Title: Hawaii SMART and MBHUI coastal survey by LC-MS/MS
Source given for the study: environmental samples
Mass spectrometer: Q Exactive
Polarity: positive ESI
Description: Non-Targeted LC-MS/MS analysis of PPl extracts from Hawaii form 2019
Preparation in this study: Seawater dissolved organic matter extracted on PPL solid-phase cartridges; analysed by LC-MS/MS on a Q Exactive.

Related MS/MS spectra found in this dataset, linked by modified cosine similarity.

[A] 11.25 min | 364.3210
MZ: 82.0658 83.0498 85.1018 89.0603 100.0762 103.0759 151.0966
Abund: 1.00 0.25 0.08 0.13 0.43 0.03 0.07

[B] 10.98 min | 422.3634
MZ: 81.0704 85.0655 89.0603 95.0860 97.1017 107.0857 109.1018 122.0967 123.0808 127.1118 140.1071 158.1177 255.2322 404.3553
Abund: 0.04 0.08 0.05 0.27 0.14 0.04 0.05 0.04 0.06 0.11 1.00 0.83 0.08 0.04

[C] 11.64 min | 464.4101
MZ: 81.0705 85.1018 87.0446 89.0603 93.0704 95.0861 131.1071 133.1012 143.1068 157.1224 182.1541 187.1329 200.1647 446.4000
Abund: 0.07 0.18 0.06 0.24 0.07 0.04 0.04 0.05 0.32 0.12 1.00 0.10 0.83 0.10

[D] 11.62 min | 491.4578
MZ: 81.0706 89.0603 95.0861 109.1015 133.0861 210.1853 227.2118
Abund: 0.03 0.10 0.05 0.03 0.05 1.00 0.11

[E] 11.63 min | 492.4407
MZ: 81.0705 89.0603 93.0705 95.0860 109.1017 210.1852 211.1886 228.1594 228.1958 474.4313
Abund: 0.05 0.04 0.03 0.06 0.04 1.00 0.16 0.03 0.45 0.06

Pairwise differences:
E = D +O -HN (0.9829)
E = B +C5H10 (70.0772)
E = C +C2H4 (28.0306)
E = A +C8H16O (128.1196)

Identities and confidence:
E: Lipid Cer 31:3;O2 (C31H57NO3, [M+H]+); chains and positions are not fixed.
D: Composition C31H59N2O2+; not identified further.
B: Assigned ions: 158.1177 C8H16NO2+, 140.1071 C8H14NO+, 97.1017 C7H13+, 95.0860 C7H11+. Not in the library, but it fragments like FA 18:1 amide of gamma-aminobutyric acid offset by +54.0470 = +C4H6. Likely C26H47NO3, observed as [M+H]+. The scaffold is a hypothesis.
C: Composition C29H54NO3+; not identified further.
A: Composition C23H42NO2+; not identified further.
